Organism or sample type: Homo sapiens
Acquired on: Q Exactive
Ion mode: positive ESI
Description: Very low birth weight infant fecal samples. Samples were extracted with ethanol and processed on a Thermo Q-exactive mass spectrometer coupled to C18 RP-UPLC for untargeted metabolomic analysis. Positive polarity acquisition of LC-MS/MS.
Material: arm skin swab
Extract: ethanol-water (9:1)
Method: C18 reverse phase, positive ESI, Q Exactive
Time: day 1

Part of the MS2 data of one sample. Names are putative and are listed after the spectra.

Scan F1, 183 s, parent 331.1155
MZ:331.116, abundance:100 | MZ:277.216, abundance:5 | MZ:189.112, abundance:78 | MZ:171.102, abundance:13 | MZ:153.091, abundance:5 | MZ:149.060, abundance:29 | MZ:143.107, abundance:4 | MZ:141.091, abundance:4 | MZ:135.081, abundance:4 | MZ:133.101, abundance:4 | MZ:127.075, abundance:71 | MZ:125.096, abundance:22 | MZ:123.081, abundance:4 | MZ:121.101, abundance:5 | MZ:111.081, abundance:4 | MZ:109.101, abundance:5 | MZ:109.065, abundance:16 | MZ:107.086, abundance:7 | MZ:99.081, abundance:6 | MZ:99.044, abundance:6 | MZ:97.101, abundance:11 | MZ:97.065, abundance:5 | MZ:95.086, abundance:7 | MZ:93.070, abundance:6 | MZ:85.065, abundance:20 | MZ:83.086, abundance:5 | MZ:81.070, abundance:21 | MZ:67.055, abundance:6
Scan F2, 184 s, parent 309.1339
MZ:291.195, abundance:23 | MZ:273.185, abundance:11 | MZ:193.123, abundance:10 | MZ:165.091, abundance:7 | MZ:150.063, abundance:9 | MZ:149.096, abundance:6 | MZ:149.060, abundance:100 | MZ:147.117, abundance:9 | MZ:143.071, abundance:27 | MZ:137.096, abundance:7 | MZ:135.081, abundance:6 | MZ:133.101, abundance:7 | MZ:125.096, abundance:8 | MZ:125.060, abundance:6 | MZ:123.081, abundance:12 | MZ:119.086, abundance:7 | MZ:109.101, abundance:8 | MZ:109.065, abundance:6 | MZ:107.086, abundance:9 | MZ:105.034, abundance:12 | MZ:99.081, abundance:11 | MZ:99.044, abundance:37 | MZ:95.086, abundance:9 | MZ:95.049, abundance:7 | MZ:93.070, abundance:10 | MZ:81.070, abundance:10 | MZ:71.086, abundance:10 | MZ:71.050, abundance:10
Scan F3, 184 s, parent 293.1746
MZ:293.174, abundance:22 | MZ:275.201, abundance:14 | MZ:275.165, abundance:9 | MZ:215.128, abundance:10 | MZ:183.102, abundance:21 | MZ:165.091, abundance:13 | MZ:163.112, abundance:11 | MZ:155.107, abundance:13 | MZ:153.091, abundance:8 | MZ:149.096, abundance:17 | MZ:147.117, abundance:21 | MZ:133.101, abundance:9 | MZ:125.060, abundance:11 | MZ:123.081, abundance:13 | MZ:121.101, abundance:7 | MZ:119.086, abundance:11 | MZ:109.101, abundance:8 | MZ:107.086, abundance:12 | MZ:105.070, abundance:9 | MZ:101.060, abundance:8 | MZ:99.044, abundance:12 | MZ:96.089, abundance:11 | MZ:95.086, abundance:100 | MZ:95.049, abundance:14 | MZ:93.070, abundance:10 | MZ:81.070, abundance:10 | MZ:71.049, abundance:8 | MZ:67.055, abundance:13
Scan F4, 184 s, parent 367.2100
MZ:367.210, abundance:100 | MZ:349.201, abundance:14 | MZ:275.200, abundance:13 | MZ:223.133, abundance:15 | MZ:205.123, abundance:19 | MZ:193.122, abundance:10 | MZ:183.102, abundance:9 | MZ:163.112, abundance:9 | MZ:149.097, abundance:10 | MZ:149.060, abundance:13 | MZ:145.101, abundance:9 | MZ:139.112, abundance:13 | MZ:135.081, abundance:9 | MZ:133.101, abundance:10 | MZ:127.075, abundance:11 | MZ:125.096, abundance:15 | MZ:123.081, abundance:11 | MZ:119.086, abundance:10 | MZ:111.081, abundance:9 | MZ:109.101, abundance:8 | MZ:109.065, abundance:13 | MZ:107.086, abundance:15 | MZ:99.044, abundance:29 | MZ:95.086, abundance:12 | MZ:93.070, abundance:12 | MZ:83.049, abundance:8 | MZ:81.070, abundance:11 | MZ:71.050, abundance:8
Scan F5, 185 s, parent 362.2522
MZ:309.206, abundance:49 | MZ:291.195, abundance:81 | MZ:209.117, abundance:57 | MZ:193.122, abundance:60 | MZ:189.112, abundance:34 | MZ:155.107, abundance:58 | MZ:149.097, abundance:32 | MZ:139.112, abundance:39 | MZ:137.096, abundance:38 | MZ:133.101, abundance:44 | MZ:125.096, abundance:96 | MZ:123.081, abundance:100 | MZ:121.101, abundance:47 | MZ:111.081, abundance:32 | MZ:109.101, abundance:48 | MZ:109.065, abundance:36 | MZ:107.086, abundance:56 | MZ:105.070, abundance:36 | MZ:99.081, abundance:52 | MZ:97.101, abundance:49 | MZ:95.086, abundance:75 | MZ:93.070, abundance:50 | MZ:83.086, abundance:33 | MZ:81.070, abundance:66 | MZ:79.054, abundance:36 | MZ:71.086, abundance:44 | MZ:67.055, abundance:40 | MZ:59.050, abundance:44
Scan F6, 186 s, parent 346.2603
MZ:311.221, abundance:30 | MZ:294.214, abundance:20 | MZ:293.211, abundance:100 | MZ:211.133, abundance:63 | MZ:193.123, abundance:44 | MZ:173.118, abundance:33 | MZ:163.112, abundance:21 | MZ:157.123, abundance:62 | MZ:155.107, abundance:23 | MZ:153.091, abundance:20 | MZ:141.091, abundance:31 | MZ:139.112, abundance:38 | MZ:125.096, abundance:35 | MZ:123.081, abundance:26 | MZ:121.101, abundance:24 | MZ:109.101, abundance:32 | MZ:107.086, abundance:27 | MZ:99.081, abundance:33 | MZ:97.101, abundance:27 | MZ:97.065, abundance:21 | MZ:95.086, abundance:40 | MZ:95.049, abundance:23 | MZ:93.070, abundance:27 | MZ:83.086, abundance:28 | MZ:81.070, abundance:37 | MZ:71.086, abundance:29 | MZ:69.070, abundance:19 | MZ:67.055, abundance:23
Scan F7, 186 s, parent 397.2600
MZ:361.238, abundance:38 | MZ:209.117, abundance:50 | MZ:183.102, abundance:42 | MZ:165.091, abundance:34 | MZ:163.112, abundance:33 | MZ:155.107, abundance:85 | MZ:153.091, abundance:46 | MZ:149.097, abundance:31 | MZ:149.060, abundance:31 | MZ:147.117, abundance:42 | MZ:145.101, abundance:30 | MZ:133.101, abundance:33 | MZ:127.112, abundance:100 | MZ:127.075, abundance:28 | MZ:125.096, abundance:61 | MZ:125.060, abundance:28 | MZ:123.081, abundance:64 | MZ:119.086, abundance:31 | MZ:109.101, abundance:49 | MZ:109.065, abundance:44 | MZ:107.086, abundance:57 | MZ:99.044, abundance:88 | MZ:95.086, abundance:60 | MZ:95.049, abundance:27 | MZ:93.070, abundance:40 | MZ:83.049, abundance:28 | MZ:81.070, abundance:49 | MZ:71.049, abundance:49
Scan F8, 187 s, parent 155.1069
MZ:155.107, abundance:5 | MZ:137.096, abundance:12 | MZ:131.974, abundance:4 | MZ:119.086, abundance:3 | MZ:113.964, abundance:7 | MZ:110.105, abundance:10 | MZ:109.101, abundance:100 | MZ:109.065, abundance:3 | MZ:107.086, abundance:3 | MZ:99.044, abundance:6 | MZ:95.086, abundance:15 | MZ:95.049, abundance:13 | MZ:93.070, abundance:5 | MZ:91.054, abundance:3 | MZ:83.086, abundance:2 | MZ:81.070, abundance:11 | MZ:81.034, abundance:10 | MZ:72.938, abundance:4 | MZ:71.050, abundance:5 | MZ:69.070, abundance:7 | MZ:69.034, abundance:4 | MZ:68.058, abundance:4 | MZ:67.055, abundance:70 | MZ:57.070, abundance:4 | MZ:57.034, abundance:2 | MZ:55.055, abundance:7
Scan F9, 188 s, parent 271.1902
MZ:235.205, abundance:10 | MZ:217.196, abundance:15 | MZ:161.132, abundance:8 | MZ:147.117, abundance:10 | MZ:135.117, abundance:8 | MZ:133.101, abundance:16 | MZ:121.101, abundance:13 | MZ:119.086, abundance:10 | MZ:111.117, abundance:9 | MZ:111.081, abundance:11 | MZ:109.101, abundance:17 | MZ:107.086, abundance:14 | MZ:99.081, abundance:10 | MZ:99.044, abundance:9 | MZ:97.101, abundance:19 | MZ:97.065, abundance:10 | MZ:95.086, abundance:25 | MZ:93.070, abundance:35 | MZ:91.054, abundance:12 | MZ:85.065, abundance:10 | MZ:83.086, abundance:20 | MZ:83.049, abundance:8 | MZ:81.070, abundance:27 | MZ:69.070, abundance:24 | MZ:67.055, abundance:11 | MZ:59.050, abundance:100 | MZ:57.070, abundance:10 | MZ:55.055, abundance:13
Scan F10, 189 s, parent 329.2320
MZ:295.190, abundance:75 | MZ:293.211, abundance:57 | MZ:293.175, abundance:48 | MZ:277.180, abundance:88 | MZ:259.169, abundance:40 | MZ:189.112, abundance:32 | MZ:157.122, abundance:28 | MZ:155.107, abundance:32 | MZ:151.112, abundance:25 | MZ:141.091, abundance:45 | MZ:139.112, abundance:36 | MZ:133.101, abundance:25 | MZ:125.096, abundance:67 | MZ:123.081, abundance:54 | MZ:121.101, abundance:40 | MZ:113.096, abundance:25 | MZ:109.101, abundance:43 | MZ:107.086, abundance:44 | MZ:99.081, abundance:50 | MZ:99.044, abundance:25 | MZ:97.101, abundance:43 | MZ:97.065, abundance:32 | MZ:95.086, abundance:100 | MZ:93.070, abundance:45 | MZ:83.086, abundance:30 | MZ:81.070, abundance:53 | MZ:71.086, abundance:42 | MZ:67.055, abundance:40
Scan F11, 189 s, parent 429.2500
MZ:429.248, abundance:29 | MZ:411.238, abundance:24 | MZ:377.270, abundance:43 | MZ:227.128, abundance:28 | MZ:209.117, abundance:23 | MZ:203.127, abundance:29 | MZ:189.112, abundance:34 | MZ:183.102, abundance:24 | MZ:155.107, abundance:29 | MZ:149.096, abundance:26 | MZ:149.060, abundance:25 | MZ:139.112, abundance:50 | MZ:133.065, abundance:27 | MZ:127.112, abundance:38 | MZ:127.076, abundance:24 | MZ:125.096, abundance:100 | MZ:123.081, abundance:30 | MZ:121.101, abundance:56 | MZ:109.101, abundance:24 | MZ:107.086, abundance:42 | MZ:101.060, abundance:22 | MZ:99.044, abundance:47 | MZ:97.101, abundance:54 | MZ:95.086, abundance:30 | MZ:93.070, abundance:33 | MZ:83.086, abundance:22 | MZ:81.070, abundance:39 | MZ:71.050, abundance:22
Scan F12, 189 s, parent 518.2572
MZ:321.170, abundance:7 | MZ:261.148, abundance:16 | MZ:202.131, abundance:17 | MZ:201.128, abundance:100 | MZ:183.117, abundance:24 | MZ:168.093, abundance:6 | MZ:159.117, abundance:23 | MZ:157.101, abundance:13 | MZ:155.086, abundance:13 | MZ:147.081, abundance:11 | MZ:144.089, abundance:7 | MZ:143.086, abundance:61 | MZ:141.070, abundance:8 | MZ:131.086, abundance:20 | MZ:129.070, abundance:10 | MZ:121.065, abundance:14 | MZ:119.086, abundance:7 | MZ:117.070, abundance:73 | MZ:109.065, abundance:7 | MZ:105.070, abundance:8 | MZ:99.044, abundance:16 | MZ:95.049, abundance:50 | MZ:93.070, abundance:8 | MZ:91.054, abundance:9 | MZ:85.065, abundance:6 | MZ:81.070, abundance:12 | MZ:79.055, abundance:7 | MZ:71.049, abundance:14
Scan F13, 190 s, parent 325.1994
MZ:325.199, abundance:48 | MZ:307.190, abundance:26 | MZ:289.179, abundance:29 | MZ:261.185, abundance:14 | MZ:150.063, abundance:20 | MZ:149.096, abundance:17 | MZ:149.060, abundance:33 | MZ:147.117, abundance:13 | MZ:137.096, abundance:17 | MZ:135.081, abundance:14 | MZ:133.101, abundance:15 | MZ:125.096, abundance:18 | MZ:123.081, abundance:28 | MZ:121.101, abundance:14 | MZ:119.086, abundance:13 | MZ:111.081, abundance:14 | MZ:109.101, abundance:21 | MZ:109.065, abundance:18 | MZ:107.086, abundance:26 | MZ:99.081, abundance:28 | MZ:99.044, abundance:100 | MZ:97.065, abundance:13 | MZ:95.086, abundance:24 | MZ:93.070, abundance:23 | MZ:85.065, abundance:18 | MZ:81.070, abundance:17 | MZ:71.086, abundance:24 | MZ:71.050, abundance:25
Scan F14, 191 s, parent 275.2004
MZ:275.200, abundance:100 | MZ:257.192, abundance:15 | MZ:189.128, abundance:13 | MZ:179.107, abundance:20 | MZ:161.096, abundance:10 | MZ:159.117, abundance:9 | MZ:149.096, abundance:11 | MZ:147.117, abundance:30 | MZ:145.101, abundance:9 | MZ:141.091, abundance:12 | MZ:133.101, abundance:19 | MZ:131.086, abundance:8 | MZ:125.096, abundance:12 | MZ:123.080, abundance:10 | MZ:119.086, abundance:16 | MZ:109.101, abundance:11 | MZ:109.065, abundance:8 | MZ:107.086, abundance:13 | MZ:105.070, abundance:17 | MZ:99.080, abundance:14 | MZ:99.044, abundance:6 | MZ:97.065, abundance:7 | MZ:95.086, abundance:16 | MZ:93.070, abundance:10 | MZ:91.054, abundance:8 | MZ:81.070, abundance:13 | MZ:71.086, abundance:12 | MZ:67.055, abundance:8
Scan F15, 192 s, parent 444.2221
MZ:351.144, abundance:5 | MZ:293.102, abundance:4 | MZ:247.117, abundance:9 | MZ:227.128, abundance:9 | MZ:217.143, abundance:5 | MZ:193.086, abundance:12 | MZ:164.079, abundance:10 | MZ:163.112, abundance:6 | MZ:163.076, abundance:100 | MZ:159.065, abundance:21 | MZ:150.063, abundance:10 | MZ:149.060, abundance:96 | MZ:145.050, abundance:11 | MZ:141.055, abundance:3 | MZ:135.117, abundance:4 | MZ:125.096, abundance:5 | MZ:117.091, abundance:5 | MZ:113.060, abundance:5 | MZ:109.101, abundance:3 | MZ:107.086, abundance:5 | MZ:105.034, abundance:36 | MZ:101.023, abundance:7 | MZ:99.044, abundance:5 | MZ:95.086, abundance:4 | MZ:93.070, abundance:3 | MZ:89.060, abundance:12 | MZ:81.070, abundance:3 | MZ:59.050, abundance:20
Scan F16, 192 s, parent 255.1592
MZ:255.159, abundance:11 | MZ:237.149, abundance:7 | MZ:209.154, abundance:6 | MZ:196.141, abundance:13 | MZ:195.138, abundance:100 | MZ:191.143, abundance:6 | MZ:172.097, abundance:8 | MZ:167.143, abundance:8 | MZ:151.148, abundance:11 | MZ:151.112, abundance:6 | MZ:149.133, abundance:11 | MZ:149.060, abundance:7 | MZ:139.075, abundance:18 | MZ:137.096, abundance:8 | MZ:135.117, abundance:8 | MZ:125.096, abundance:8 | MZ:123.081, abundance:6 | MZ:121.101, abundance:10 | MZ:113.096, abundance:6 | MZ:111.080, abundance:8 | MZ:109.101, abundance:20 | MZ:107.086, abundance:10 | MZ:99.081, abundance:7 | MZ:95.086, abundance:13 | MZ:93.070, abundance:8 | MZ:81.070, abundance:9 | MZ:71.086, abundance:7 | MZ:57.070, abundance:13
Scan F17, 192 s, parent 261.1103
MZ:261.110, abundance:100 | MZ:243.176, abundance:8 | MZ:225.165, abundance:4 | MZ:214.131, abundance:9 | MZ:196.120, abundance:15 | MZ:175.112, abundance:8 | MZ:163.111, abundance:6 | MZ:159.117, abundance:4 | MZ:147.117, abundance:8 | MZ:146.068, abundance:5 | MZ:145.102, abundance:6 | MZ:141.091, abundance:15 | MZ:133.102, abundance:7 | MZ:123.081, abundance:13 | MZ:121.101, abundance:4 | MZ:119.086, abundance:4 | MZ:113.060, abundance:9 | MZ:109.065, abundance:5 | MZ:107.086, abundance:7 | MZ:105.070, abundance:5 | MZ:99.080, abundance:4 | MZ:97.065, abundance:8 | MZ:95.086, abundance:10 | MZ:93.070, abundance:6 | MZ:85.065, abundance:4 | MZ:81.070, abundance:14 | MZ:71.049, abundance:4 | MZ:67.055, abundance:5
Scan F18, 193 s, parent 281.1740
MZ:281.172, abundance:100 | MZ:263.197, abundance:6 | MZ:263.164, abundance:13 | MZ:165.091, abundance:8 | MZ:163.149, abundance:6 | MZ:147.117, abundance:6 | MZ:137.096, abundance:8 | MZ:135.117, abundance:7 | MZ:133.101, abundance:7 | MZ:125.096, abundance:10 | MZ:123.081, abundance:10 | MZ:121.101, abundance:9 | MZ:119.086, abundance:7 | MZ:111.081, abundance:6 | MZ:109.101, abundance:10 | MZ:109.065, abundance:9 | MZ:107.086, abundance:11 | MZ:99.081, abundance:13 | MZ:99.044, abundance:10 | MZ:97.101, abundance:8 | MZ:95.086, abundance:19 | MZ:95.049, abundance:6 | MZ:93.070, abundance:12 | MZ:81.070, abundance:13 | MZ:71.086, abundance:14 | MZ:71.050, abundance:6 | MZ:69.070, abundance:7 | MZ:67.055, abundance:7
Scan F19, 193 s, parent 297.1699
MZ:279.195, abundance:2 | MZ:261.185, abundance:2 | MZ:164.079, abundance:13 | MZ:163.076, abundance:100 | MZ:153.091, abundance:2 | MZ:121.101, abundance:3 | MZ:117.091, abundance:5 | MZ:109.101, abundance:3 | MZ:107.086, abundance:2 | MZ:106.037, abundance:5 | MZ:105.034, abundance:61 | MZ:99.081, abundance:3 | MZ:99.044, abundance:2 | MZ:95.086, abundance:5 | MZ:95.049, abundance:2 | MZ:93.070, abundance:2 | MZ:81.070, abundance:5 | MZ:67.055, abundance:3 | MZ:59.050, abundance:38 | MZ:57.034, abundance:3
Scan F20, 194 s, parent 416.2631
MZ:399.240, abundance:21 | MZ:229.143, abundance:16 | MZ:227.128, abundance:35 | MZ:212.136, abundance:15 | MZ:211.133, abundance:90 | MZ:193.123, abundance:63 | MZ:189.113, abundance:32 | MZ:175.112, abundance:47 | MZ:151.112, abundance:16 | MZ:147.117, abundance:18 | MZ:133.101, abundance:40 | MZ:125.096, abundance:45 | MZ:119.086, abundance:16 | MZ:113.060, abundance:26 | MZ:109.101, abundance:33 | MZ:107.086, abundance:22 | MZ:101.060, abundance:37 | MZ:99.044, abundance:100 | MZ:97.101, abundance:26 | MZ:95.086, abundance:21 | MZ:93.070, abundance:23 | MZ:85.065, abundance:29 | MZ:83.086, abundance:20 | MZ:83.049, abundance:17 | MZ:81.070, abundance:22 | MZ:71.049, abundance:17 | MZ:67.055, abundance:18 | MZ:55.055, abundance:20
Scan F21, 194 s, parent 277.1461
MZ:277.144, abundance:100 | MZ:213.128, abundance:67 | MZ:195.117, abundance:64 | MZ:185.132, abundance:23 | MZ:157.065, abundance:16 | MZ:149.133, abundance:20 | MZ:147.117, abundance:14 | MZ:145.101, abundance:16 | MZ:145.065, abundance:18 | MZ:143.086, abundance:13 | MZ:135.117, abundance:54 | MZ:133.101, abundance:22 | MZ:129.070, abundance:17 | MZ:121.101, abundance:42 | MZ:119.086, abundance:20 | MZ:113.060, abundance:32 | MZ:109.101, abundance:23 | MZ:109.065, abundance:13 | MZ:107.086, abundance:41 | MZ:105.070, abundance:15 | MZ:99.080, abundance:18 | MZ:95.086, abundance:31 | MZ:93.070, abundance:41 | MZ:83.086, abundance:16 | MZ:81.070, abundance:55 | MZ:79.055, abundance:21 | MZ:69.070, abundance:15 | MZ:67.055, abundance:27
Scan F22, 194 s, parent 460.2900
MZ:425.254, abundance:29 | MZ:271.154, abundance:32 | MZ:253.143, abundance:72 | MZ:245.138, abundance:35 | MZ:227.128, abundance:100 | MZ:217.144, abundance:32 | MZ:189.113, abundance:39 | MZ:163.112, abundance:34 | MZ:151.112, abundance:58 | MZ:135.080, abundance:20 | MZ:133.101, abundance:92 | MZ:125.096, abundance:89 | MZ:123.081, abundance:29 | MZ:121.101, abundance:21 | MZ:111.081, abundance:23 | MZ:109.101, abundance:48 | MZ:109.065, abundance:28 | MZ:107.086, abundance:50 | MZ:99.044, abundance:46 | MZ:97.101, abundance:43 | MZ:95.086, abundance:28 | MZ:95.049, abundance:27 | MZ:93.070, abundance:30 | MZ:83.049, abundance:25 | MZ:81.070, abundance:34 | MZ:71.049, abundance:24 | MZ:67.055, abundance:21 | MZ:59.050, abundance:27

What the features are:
F1 (331.1155): Likely formula C16H20O6 ([M+Na]+, ion C16H20NaO6+). Class: Benzene and substituted derivatives. Another ion of the same compound would help confirm this.
Fragment ions: 331.116 = C16H20NaO6+ precursor; 189.112 = C9H17O4+; 171.102 = C9H15O3+; 153.091 = C9H13O2+; 149.060 = C9H9O2+; 143.107 = C8H15O2+; 141.091 = C8H13O2+; 135.081 = C9H11O+; 133.101 = C10H13+; 127.075 = C7H11O2+; 125.096 = C8H13O+; 121.101 = C9H13+; 111.081 = C7H11O+; 109.101 = C8H13+; 109.065 = C7H9O+; 107.086 = C8H11+; 99.081 = C6H11O+; 99.044 = C5H7O2+; 97.101 = C7H13+; 97.065 = C6H9O+; 95.086 = C7H11+; 93.070 = C7H9+; 85.065 = C5H9O+; 83.086 = C6H11+; 81.070 = C6H9+; 67.055 = C5H7+
F2 (309.1339): Likely formula C16H20O6 ([M+H]+, ion C16H21O6+). Class: Benzene and substituted derivatives.
Structure candidates for C16H20O6 [M+H]+, most likely first: CC(=O)CCC(=O)OCCOCCOC(=O)c1ccccc1 (in silico) 0.21; not listed 0.79
Fragment ions: 193.123 = C12H17O2+; 165.091 = C10H13O2+; 149.096 = C10H13O+; 149.060 = C9H9O2+; 147.117 = C11H15+; 143.071 = C7H11O3+; 137.096 = C9H13O+; 135.081 = C9H11O+; 133.101 = C10H13+; 125.096 = C8H13O+; 125.060 = C7H9O2+; 119.086 = C9H11+; 109.101 = C8H13+; 109.065 = C7H9O+; 107.086 = C8H11+; 105.034 = C7H5O+; 99.081 = C6H11O+; 99.044 = C5H7O2+; 95.086 = C7H11+; 95.049 = C6H7O+; 93.070 = C7H9+; 81.070 = C6H9+; 71.086 = C5H11+; 71.050 = C4H7O+
F3 (293.1746): Composition C17H25O4+; not identified further.
Fragment ions: 293.174 = C17H25O4+ precursor; 275.165 = C17H23O3+; 215.128 = C11H19O4+; 183.102 = C10H15O3+; 165.091 = C10H13O2+; 163.112 = C11H15O+; 155.107 = C9H15O2+; 153.091 = C9H13O2+; 149.096 = C10H13O+; 147.117 = C11H15+; 133.101 = C10H13+; 125.060 = C7H9O2+; 121.101 = C9H13+; 119.086 = C9H11+; 109.101 = C8H13+; 107.086 = C8H11+; 105.070 = C8H9+; 101.060 = C5H9O2+; 99.044 = C5H7O2+; 95.086 = C7H11+; 95.049 = C6H7O+; 93.070 = C7H9+; 81.070 = C6H9+; 71.049 = C4H7O+; 67.055 = C5H7+
F4 (367.2100): Likely formula C18H32O6 ([M+Na]+, ion C18H32NaO6+). Another ion of the same compound would help confirm this.
Fragment ions: 367.210 = C18H32NaO6+ precursor; 349.201 = C18H30NaO5+; 223.133 = C13H19O3+; 193.122 = C12H17O2+; 183.102 = C10H15O3+; 163.112 = C11H15O+; 149.097 = C10H13O+; 149.060 = C9H9O2+; 145.101 = C11H13+; 139.112 = C9H15O+; 135.081 = C9H11O+; 133.101 = C10H13+; 127.075 = C7H11O2+; 125.096 = C8H13O+; 119.086 = C9H11+; 111.081 = C7H11O+; 109.101 = C8H13+; 109.065 = C7H9O+; 107.086 = C8H11+; 99.044 = C5H7O2+; 95.086 = C7H11+; 93.070 = C7H9+; 83.049 = C5H7O+; 81.070 = C6H9+; 71.050 = C4H7O+
F5 (362.2522): Likely formula C18H32O6 ([M+NH4]+, ion C18H36NO6+).
Fragment ions: 309.206 = C18H29O4+; 291.195 = C18H27O3+; 193.122 = C12H17O2+; 189.112 = C9H17O4+; 155.107 = C9H15O2+; 149.097 = C10H13O+; 139.112 = C9H15O+; 137.096 = C9H13O+; 133.101 = C10H13+; 125.096 = C8H13O+; 121.101 = C9H13+; 111.081 = C7H11O+; 109.101 = C8H13+; 109.065 = C7H9O+; 107.086 = C8H11+; 105.070 = C8H9+; 99.081 = C6H11O+; 97.101 = C7H13+; 95.086 = C7H11+; 93.070 = C7H9+; 83.086 = C6H11+; 81.070 = C6H9+; 79.054 = C6H7+; 71.086 = C5H11+; 67.055 = C5H7+; 59.050 = C3H7O+
F6 (346.2603): Likely formula C18H32O5 ([M+NH4]+, ion C18H36NO5+).
Fragment ions: 311.221 = C18H31O4+; 293.211 = C18H29O3+; 173.118 = C9H17O3+; 163.112 = C11H15O+; 157.123 = C9H17O2+; 155.107 = C9H15O2+; 153.091 = C9H13O2+; 141.091 = C8H13O2+; 139.112 = C9H15O+; 125.096 = C8H13O+; 121.101 = C9H13+; 109.101 = C8H13+; 107.086 = C8H11+; 99.081 = C6H11O+; 97.101 = C7H13+; 97.065 = C6H9O+; 95.086 = C7H11+; 95.049 = C6H7O+; 93.070 = C7H9+; 83.086 = C6H11+; 81.070 = C6H9+; 71.086 = C5H11+; 69.070 = C5H9+; 67.055 = C5H7+
F7 (397.2600): Composition C22H37O6+; not identified further. Another ion of the same compound would help confirm this.
Fragment ions: 361.238 = C22H33O4+; 209.117 = C12H17O3+; 183.102 = C10H15O3+; 165.091 = C10H13O2+; 163.112 = C11H15O+; 155.107 = C9H15O2+; 153.091 = C9H13O2+; 149.097 = C10H13O+; 149.060 = C9H9O2+; 147.117 = C11H15+; 145.101 = C11H13+; 133.101 = C10H13+; 127.112 = C8H15O+; 127.075 = C7H11O2+; 125.096 = C8H13O+; 125.060 = C7H9O2+; 119.086 = C9H11+; 109.101 = C8H13+; 109.065 = C7H9O+; 107.086 = C8H11+; 99.044 = C5H7O2+; 95.086 = C7H11+; 95.049 = C6H7O+; 93.070 = C7H9+; 83.049 = C5H7O+; 81.070 = C6H9+; 71.049 = C4H7O+
F8 (155.1069): Composition C9H15O2+; not identified further. Possibly an in-source product of F5.
Fragment ions: 155.107 = C9H15O2+ precursor; 137.096 = C9H13O+; 109.101 = C8H13+; 99.044 = C5H7O2+; 95.086 = C7H11+; 95.049 = C6H7O+; 93.070 = C7H9+; 81.070 = C6H9+; 81.034 = C5H5O+; 71.050 = C4H7O+; 69.070 = C5H9+; 69.034 = C4H5O+; 67.055 = C5H7+; 55.055 = C4H7+
F9 (271.1902): Likely formula C15H26O4 ([M+H]+, ion C15H27O4+).
Fragment ions: 161.132 = C12H17+; 147.117 = C11H15+; 135.117 = C10H15+; 133.101 = C10H13+; 121.101 = C9H13+; 119.086 = C9H11+; 111.117 = C8H15+; 111.081 = C7H11O+; 109.101 = C8H13+; 107.086 = C8H11+; 99.081 = C6H11O+; 99.044 = C5H7O2+; 97.101 = C7H13+; 97.065 = C6H9O+; 95.086 = C7H11+; 93.070 = C7H9+; 91.054 = C7H7+; 85.065 = C5H9O+; 83.086 = C6H11+; 83.049 = C5H7O+; 81.070 = C6H9+; 69.070 = C5H9+; 67.055 = C5H7+; 59.050 = C3H7O+; 57.070 = C4H9+; 55.055 = C4H7+
F10 (329.2320): Likely formula C18H32O5 ([M+H]+, ion C18H33O5+).
Fragment ions: 295.190 = C17H27O4+; 293.211 = C18H29O3+; 277.180 = C17H25O3+; 259.169 = C17H23O2+; 189.112 = C9H17O4+; 157.122 = C9H17O2+; 155.107 = C9H15O2+; 151.112 = C10H15O+; 141.091 = C8H13O2+; 139.112 = C9H15O+; 133.101 = C10H13+; 125.096 = C8H13O+; 121.101 = C9H13+; 113.096 = C7H13O+; 109.101 = C8H13+; 107.086 = C8H11+; 99.081 = C6H11O+; 99.044 = C5H7O2+; 97.101 = C7H13+; 97.065 = C6H9O+; 95.086 = C7H11+; 93.070 = C7H9+; 83.086 = C6H11+; 81.070 = C6H9+; 71.086 = C5H11+; 67.055 = C5H7+
F11 (429.2500): Composition C22H37O8+; not identified further.
Fragment ions: 429.248 = C22H37O8+ precursor; 411.238 = C22H35O7+; 227.128 = C12H19O4+; 209.117 = C12H17O3+; 203.127 = C10H19O4+; 189.112 = C9H17O4+; 183.102 = C10H15O3+; 155.107 = C9H15O2+; 149.096 = C10H13O+; 149.060 = C9H9O2+; 139.112 = C9H15O+; 133.065 = C9H9O+; 127.112 = C8H15O+; 127.076 = C7H11O2+; 125.096 = C8H13O+; 121.101 = C9H13+; 109.101 = C8H13+; 107.086 = C8H11+; 101.060 = C5H9O2+; 99.044 = C5H7O2+; 97.101 = C7H13+; 95.086 = C7H11+; 93.070 = C7H9+; 83.086 = C6H11+; 81.070 = C6H9+; 71.050 = C4H7O+
F12 (518.2572): Likely formula C24H36O11 ([M+NH4]+, ion C24H40NO11+).
Fragment ions: 321.170 = C18H25O5+; 261.148 = C16H21O3+; 201.128 = C14H17O+; 183.117 = C14H15+; 159.117 = C12H15+; 157.101 = C12H13+; 155.086 = C12H11+; 147.081 = C10H11O+; 143.086 = C11H11+; 141.070 = C11H9+; 131.086 = C10H11+; 129.070 = C10H9+; 121.065 = C8H9O+; 119.086 = C9H11+; 117.070 = C9H9+; 109.065 = C7H9O+; 105.070 = C8H9+; 99.044 = C5H7O2+; 95.049 = C6H7O+; 93.070 = C7H9+; 91.054 = C7H7+; 85.065 = C5H9O+; 81.070 = C6H9+; 79.055 = C6H7+; 71.049 = C4H7O+
F13 (325.1994): Composition C18H29O5+; not identified further.
Fragment ions: 325.199 = C18H29O5+ precursor; 307.190 = C18H27O4+; 289.179 = C18H25O3+; 261.185 = C17H25O2+; 149.096 = C10H13O+; 149.060 = C9H9O2+; 147.117 = C11H15+; 137.096 = C9H13O+; 135.081 = C9H11O+; 133.101 = C10H13+; 125.096 = C8H13O+; 121.101 = C9H13+; 119.086 = C9H11+; 111.081 = C7H11O+; 109.101 = C8H13+; 109.065 = C7H9O+; 107.086 = C8H11+; 99.081 = C6H11O+; 99.044 = C5H7O2+; 97.065 = C6H9O+; 95.086 = C7H11+; 93.070 = C7H9+; 85.065 = C5H9O+; 81.070 = C6H9+; 71.086 = C5H11+; 71.050 = C4H7O+
F14 (275.2004): Composition C18H27O2+; not identified further. Class: Fatty Acyls.
Fragment ions: 275.200 = C18H27O2+ precursor; 257.192 = C18H25O+; 189.128 = C13H17O+; 179.107 = C11H15O2+; 161.096 = C11H13O+; 159.117 = C12H15+; 149.096 = C10H13O+; 147.117 = C11H15+; 145.101 = C11H13+; 141.091 = C8H13O2+; 133.101 = C10H13+; 131.086 = C10H11+; 125.096 = C8H13O+; 119.086 = C9H11+; 109.101 = C8H13+; 109.065 = C7H9O+; 107.086 = C8H11+; 105.070 = C8H9+; 99.080 = C6H11O+; 99.044 = C5H7O2+; 97.065 = C6H9O+; 95.086 = C7H11+; 93.070 = C7H9+; 91.054 = C7H7+; 81.070 = C6H9+; 71.086 = C5H11+; 67.055 = C5H7+
F15 (444.2221): Likely formula C21H30O9 ([M+NH4]+, ion C21H34NO9+). Class: Benzene and substituted derivatives.
Fragment ions: 351.144 = C18H23O7+; 247.117 = C11H19O6+; 227.128 = C12H19O4+; 217.143 = C11H21O4+; 193.086 = C11H13O3+; 163.112 = C11H15O+; 163.076 = C10H11O2+; 159.065 = C7H11O4+; 149.060 = C9H9O2+; 145.050 = C6H9O4+; 125.096 = C8H13O+; 117.091 = C6H13O2+; 113.060 = C6H9O2+; 107.086 = C8H11+; 105.034 = C7H5O+; 101.023 = C4H5O3+; 99.044 = C5H7O2+; 89.060 = C4H9O2+; 59.050 = C3H7O+
F16 (255.1592): Composition C14H23O4+; not identified further.
Fragment ions: 255.159 = C14H23O4+ precursor; 237.149 = C14H21O3+; 209.154 = C13H21O2+; 195.138 = C12H19O2+; 191.143 = C13H19O+; 167.143 = C11H19O+; 151.148 = C11H19+; 151.112 = C10H15O+; 149.133 = C11H17+; 139.075 = C8H11O2+; 137.096 = C9H13O+; 135.117 = C10H15+; 125.096 = C8H13O+; 121.101 = C9H13+; 113.096 = C7H13O+; 111.080 = C7H11O+; 109.101 = C8H13+; 107.086 = C8H11+; 99.081 = C6H11O+; 95.086 = C7H11+; 93.070 = C7H9+; 81.070 = C6H9+; 71.086 = C5H11+; 57.070 = C4H9+
F17 (261.1103): Composition C13H18NaO4+; not identified further. Another ion of the same compound would help confirm this.
Fragment ions: 261.110 = C13H18NaO4+ precursor; 175.112 = C12H15O+; 163.111 = C11H15O+; 159.117 = C12H15+; 147.117 = C11H15+; 145.102 = C11H13+; 141.091 = C8H13O2+; 133.102 = C10H13+; 121.101 = C9H13+; 119.086 = C9H11+; 113.060 = C6H9O2+; 109.065 = C7H9O+; 107.086 = C8H11+; 105.070 = C8H9+; 99.080 = C6H11O+; 97.065 = C6H9O+; 95.086 = C7H11+; 93.070 = C7H9+; 85.065 = C5H9O+; 81.070 = C6H9+; 71.049 = C4H7O+; 67.055 = C5H7+
F18 (281.1740): No confident match or formula.
F19 (297.1699): Likely formula C16H24O5 ([M+H]+, ion C16H25O5+). Class: Benzene and substituted derivatives.
Structure candidates for C16H24O5 [M+H]+, most likely first: CC(CO)OCC(C)OCC(C)OC(=O)c1ccccc1 0.19; 2-[2-(2-hydroxypropoxy)propoxy]propyl benzoate, CC(O)COC(C)COC(C)COC(=O)c1ccccc1 0.05; not listed 0.76
Fragment ions: 163.076 = C10H11O2+; 117.091 = C6H13O2+; 105.034 = C7H5O+; 95.086 = C7H11+; 81.070 = C6H9+; 59.050 = C3H7O+
F20 (416.2631): Likely formula C21H34O7 ([M+NH4]+, ion C21H38NO7+).
Fragment ions: 399.240 = C21H35O7+; 229.143 = C12H21O4+; 227.128 = C12H19O4+; 211.133 = C12H19O3+; 193.123 = C12H17O2+; 189.113 = C9H17O4+; 175.112 = C12H15O+; 151.112 = C10H15O+; 147.117 = C11H15+; 133.101 = C10H13+; 125.096 = C8H13O+; 119.086 = C9H11+; 113.060 = C6H9O2+; 109.101 = C8H13+; 107.086 = C8H11+; 101.060 = C5H9O2+; 99.044 = C5H7O2+; 97.101 = C7H13+; 95.086 = C7H11+; 93.070 = C7H9+; 85.065 = C5H9O+; 83.086 = C6H11+; 83.049 = C5H7O+; 81.070 = C6H9+; 71.049 = C4H7O+; 67.055 = C5H7+; 55.055 = C4H7+
F21 (277.1461): Composition C16H21O4+; not identified further.
Fragment ions: 277.144 = C16H21O4+ precursor; 213.128 = C15H17O+; 195.117 = C15H15+; 185.132 = C14H17+; 157.065 = C11H9O+; 149.133 = C11H17+; 147.117 = C11H15+; 145.101 = C11H13+; 145.065 = C10H9O+; 143.086 = C11H11+; 135.117 = C10H15+; 133.101 = C10H13+; 129.070 = C10H9+; 121.101 = C9H13+; 119.086 = C9H11+; 113.060 = C6H9O2+; 109.101 = C8H13+; 109.065 = C7H9O+; 107.086 = C8H11+; 105.070 = C8H9+; 99.080 = C6H11O+; 95.086 = C7H11+; 93.070 = C7H9+; 83.086 = C6H11+; 81.070 = C6H9+; 79.055 = C6H7+; 69.070 = C5H9+; 67.055 = C5H7+
F22 (460.2900): Likely formula C23H38O8 ([M+NH4]+, ion C23H42NO8+).
Fragment ions: 425.254 = C23H37O7+; 271.154 = C14H23O5+; 253.143 = C14H21O4+; 245.138 = C12H21O5+; 227.128 = C12H19O4+; 217.144 = C11H21O4+; 189.113 = C9H17O4+; 163.112 = C11H15O+; 151.112 = C10H15O+; 135.080 = C9H11O+; 133.101 = C10H13+; 125.096 = C8H13O+; 121.101 = C9H13+; 111.081 = C7H11O+; 109.101 = C8H13+; 109.065 = C7H9O+; 107.086 = C8H11+; 99.044 = C5H7O2+; 97.101 = C7H13+; 95.086 = C7H11+; 95.049 = C6H7O+; 93.070 = C7H9+; 83.049 = C5H7O+; 81.070 = C6H9+; 71.049 = C4H7O+; 67.055 = C5H7+; 59.050 = C3H7O+
